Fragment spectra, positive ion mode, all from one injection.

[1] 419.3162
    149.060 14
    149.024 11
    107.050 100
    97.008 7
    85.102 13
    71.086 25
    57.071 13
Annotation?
C26H43O4+; most likely C26H42O4 as [M+H]+. No structure assigned. tR 838 s. CE 27.5.
Fragment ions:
  57.071 C4H9+
  71.086 C5H11+
  85.102 C6H13+
  107.050 C7H7O+
  149.024 C8H5O3+
  149.060 C9H9O2+

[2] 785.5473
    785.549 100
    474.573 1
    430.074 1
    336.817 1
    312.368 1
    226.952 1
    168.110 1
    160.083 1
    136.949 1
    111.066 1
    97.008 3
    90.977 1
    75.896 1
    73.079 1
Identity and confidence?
Not annotated. tR 854 s. CE 27.5.

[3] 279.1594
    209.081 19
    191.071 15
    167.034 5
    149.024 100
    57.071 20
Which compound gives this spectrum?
C16H23O4+; most likely C16H22O4 as [M+H]+. No structure assigned. Class: Benzene and substituted derivatives. tR 847 s. CE 27.5.
Candidates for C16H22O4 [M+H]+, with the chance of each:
  2-O-pentan-2-yl 1-O-propyl benzene-1,2-dicarboxylate, CCCOC(=O)c1ccccc1C(=O)OC(C)CCC: 0.06
  Dibutyl phthalate, CCCCOC(=O)c1ccccc1C(=O)OCCCC: 0.04
  Diisobutyl phthalate, CC(C)COC(=O)c1ccccc1C(=O)OCC(C)C: 0.03
  other: 0.87
Fragment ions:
  57.071 C4H9+
  149.024 C8H5O3+
  167.034 C8H7O4+
  191.071 C11H11O3+ loss of C5H12O
  209.081 C11H13O4+ loss of C5H10

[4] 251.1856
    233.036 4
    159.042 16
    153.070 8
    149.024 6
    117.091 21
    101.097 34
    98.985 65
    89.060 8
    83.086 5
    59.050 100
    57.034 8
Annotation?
C12H27O5+; most likely C12H26O5 as [M+H]+. No structure assigned. Class: Organooxygen compounds. tR 845 s. CE 27.5.
Candidates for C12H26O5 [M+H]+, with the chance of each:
  Tetrapropylene glycol, CC(O)COC(C)COC(C)COC(C)CO: 0.31
  1-[2-[2-(2-hydroxypropoxy)propoxy]propoxy]propan-2-ol, CC(O)COCC(C)OCC(C)OCC(C)O: 0.06
  3-[3-[3-(3-hydroxypropoxy)propoxy]propoxy]propan-1-ol, OCCCOCCCOCCCOCCCO: 0.05
  CC(O)COC(C)COCC(C)OCC(C)O: 0.03
  other: 0.55
Fragment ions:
  57.034 C3H5O+
  59.050 C3H7O+
  83.086 C6H11+
  89.060 C4H9O2+
  101.097 C6H13O+
  117.091 C6H13O2+

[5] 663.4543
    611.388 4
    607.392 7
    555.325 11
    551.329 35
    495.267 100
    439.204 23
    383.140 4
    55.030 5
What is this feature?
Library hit: Tris(2,4-di-tert-butylphenyl)phosphate; C42H63O4P; [M+H]+; CC(C)(C)c1ccc(OP(=O)(Oc2ccc(C(C)(C)C)cc2C(C)(C)C)Oc2ccc(C(C)(C)C)cc2C(C)(C)C)c(C(C)(C)C)c1. Class: Organic phosphoric acids and derivatives. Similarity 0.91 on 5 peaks. tR 846 s. CE 27.5.
Fragment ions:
  383.140 C22H24O4P+
  439.204 C26H32O4P+
  495.267 C30H40O4P+
  551.329 C34H48O4P+
  607.392 C38H56O4P+ loss of C4H8

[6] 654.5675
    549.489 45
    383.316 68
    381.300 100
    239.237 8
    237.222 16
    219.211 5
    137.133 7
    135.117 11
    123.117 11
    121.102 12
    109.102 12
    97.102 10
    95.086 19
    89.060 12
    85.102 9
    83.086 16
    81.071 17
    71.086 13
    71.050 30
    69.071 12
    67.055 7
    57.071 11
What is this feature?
C39H76NO6+; most likely C39H72O6 as [M+NH4]+. No structure assigned. tR 844 s. CE 27.5.
Fragment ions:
  57.071 C4H9+
  67.055 C5H7+
  69.071 C5H9+
  71.050 C4H7O+
  71.086 C5H11+
  81.071 C6H9+
  83.086 C6H11+
  85.102 C6H13+
  95.086 C7H11+
  97.102 C7H13+
  109.102 C8H13+
  121.102 C9H13+
  123.117 C9H15+
  135.117 C10H15+
  137.133 C10H17+
  219.211 C16H27+
  237.222 C16H29O+
  239.237 C16H31O+
  381.300 C23H41O4+
  383.316 C23H43O4+
  549.489 C35H65O4+

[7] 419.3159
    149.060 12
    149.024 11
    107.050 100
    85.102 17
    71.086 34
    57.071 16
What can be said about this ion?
C26H43O4+; most likely C26H42O4 as [M+H]+. No structure assigned. tR 851 s. CE 27.5.
Fragment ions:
  57.071 C4H9+
  71.086 C5H11+
  85.102 C6H13+
  107.050 C7H7O+
  149.024 C8H5O3+
  149.060 C9H9O2+

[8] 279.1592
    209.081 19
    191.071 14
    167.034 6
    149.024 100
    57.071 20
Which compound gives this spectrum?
C16H23O4+; most likely C16H22O4 as [M+H]+. No structure assigned. Class: Benzene and substituted derivatives. tR 858 s. CE 27.5.
Candidates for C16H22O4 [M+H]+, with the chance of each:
  2-O-pentan-2-yl 1-O-propyl benzene-1,2-dicarboxylate, CCCOC(=O)c1ccccc1C(=O)OC(C)CCC: 0.06
  Dibutyl phthalate, CCCCOC(=O)c1ccccc1C(=O)OCCCC: 0.04
  Diisobutyl phthalate, CC(C)COC(=O)c1ccccc1C(=O)OCC(C)C: 0.03
  other: 0.87
Fragment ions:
  57.071 C4H9+
  149.024 C8H5O3+
  167.034 C8H7O4+
  191.071 C11H11O3+ loss of C5H12O
  209.081 C11H13O4+ loss of C5H10

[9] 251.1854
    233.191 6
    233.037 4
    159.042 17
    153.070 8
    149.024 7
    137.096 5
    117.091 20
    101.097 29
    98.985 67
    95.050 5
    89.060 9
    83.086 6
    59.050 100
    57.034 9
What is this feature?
C12H27O5+; most likely C12H26O5 as [M+H]+. No structure assigned. tR 856 s. CE 27.5.
Candidates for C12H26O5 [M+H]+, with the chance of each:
  Tetrapropylene glycol, CC(O)COC(C)COC(C)COC(C)CO: 0.31
  1-[2-[2-(2-hydroxypropoxy)propoxy]propoxy]propan-2-ol, CC(O)COCC(C)OCC(C)OCC(C)O: 0.06
  3-[3-[3-(3-hydroxypropoxy)propoxy]propoxy]propan-1-ol, OCCCOCCCOCCCOCCCO: 0.05
  CC(O)COC(C)COCC(C)OCC(C)O: 0.03
  other: 0.55
Fragment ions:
  57.034 C3H5O+
  59.050 C3H7O+
  83.086 C6H11+
  89.060 C4H9O2+
  95.050 C6H7O+
  101.097 C6H13O+
  117.091 C6H13O2+
  137.096 C9H13O+

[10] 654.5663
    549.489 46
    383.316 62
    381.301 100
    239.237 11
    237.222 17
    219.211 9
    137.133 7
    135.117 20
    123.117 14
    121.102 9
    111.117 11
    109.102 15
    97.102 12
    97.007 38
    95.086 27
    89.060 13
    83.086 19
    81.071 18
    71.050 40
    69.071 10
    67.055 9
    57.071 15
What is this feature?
C39H76NO6+; most likely C39H72O6 as [M+NH4]+. No structure assigned. Class: Glycerolipids. tR 856 s. CE 27.5.
Fragment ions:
  57.071 C4H9+
  67.055 C5H7+
  69.071 C5H9+
  71.050 C4H7O+
  81.071 C6H9+
  83.086 C6H11+
  95.086 C7H11+
  97.102 C7H13+
  109.102 C8H13+
  111.117 C8H15+
  121.102 C9H13+
  123.117 C9H15+
  135.117 C10H15+
  137.133 C10H17+
  219.211 C16H27+
  237.222 C16H29O+
  239.237 C16H31O+
  381.301 C23H41O4+
  383.316 C23H43O4+
  549.489 C35H65O4+

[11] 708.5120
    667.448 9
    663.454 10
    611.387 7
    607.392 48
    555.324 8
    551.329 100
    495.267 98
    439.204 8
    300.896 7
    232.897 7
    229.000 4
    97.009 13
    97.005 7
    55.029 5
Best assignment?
Not annotated. tR 836 s. CE 27.5.

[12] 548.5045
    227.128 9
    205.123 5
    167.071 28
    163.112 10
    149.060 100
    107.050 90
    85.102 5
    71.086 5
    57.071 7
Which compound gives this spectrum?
Ion formula C35H66NO3+; adduct and structure open. Class: Fatty Acyls. tR 836 s. CE 27.5.
Fragment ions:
  57.071 C4H9+
  71.086 C5H11+
  85.102 C6H13+
  107.050 C7H7O+
  149.060 C9H9O2+
  163.112 C11H15O+
  167.071 C9H11O3+
  205.123 C13H17O2+

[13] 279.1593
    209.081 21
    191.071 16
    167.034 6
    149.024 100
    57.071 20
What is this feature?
C16H23O4+; most likely C16H22O4 as [M+H]+. No structure assigned. Class: Benzene and substituted derivatives. tR 836 s. CE 27.5.
Candidates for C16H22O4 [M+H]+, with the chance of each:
  2-O-pentan-2-yl 1-O-propyl benzene-1,2-dicarboxylate, CCCOC(=O)c1ccccc1C(=O)OC(C)CCC: 0.06
  Dibutyl phthalate, CCCCOC(=O)c1ccccc1C(=O)OCCCC: 0.04
  Diisobutyl phthalate, CC(C)COC(=O)c1ccccc1C(=O)OCC(C)C: 0.03
  other: 0.87
Fragment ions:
  57.071 C4H9+
  149.024 C8H5O3+
  167.034 C8H7O4+
  191.071 C11H11O3+ loss of C5H12O
  209.081 C11H13O4+ loss of C5H10

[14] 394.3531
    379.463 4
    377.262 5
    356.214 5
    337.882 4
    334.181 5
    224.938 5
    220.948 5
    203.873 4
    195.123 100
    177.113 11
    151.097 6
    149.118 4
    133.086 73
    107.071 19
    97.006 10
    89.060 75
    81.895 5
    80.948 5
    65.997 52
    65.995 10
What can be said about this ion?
C21H48NO5+; most likely C21H44O5 as [M+NH4]+. No structure assigned. Class: Organooxygen compounds. tR 840 s. CE 27.5.
Candidates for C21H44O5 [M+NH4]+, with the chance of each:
  2-[2-[2-(2-tridecoxyethoxy)ethoxy]ethoxy]ethanol, CCCCCCCCCCCCCOCCOCCOCCOCCO: 0.13
  2-[2-[2-(2-tridecan-7-yloxyethoxy)ethoxy]ethoxy]ethanol, CCCCCCC(CCCCCC)OCCOCCOCCOCCO: 0.06
  CCCCCCCCCCCC(C)OCCOCCOCCOCCO (in silico): 0.04
  other: 0.77
Fragment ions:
  107.071 C4H11O3+
  149.118 C7H17O3+
  151.097 C6H15O4+
  195.123 C8H19O5+

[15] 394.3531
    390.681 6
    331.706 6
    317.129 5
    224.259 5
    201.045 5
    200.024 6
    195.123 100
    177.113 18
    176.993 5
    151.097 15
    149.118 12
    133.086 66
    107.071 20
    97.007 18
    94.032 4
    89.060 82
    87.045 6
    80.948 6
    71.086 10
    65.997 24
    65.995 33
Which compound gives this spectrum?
C21H48NO5+; most likely C21H44O5 as [M+NH4]+. No structure assigned. tR 861 s. CE 27.5.
Candidates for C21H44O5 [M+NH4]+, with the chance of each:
  2-[2-[2-(2-tridecoxyethoxy)ethoxy]ethoxy]ethanol, CCCCCCCCCCCCCOCCOCCOCCOCCO: 0.13
  2-[2-[2-(2-tridecan-7-yloxyethoxy)ethoxy]ethoxy]ethanol, CCCCCCC(CCCCCC)OCCOCCOCCOCCO: 0.06
  CCCCCCCCCCCC(C)OCCOCCOCCOCCO (in silico): 0.04
  other: 0.77
Fragment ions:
  71.086 C5H11+
  87.045 C4H7O2+
  107.071 C4H11O3+
  149.118 C7H17O3+
  151.097 C6H15O4+
  195.123 C8H19O5+

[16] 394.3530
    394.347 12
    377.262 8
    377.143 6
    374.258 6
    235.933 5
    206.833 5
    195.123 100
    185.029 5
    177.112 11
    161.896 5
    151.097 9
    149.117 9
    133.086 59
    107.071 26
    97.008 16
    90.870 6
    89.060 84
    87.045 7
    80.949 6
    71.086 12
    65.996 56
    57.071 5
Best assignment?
C21H48NO5+; most likely C21H44O5 as [M+NH4]+. No structure assigned. Class: Organooxygen compounds. tR 851 s. CE 27.5.
Candidates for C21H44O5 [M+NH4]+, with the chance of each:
  2-[2-[2-(2-tridecoxyethoxy)ethoxy]ethoxy]ethanol, CCCCCCCCCCCCCOCCOCCOCCOCCO: 0.13
  2-[2-[2-(2-tridecan-7-yloxyethoxy)ethoxy]ethoxy]ethanol, CCCCCCC(CCCCCC)OCCOCCOCCOCCO: 0.06
  CCCCCCCCCCCC(C)OCCOCCOCCOCCO (in silico): 0.04
  other: 0.77
Fragment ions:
  57.071 C4H9+
  71.086 C5H11+
  87.045 C4H7O2+
  107.071 C4H11O3+
  149.117 C7H17O3+
  151.097 C6H15O4+
  195.123 C8H19O5+

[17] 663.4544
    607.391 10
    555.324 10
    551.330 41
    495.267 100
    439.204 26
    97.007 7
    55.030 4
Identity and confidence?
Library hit: Tris(2,4-di-tert-butylphenyl)phosphate; C42H63O4P; [M+H]+; CC(C)(C)c1ccc(OP(=O)(Oc2ccc(C(C)(C)C)cc2C(C)(C)C)Oc2ccc(C(C)(C)C)cc2C(C)(C)C)c(C(C)(C)C)c1. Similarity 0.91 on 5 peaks. tR 866 s. CE 27.5.
Fragment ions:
  439.204 C26H32O4P+
  495.267 C30H40O4P+
  551.330 C34H48O4P+
  607.391 C38H56O4P+ loss of C4H8

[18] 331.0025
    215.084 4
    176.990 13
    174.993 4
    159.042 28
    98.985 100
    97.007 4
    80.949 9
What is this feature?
No confident match or formula. tR 868 s. CE 27.5.

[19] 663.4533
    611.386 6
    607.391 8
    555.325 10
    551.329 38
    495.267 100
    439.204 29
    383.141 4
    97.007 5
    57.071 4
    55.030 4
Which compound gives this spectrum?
Putatively Tris(2,4-di-tert-butylphenyl)phosphate (C42H63O4P, [M+H]+): CC(C)(C)c1ccc(OP(=O)(Oc2ccc(C(C)(C)C)cc2C(C)(C)C)Oc2ccc(C(C)(C)C)cc2C(C)(C)C)c(C(C)(C)C)c1. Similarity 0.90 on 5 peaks. tR 856 s. CE 27.5.
Fragment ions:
  383.141 C22H24O4P+
  439.204 C26H32O4P+
  495.267 C30H40O4P+
  551.329 C34H48O4P+
  607.391 C38H56O4P+ loss of C4H8

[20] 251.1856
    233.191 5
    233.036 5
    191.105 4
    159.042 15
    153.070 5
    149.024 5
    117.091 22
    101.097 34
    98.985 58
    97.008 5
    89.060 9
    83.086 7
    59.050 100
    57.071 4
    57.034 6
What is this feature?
C12H27O5+; most likely C12H26O5 as [M+H]+. No structure assigned. Class: Organooxygen compounds. tR 866 s. CE 27.5.
Candidates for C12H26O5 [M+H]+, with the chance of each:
  Tetrapropylene glycol, CC(O)COC(C)COC(C)COC(C)CO: 0.31
  1-[2-[2-(2-hydroxypropoxy)propoxy]propoxy]propan-2-ol, CC(O)COCC(C)OCC(C)OCC(C)O: 0.06
  3-[3-[3-(3-hydroxypropoxy)propoxy]propoxy]propan-1-ol, OCCCOCCCOCCCOCCCO: 0.05
  CC(O)COC(C)COCC(C)OCC(C)O: 0.03
  other: 0.55
Fragment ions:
  57.034 C3H5O+
  57.071 C4H9+
  59.050 C3H7O+
  83.086 C6H11+
  89.060 C4H9O2+
  101.097 C6H13O+
  117.091 C6H13O2+

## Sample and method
MS platform: Thermo Q Exactive Orbitrap
Method: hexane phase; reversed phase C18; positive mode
Run type: blank
Data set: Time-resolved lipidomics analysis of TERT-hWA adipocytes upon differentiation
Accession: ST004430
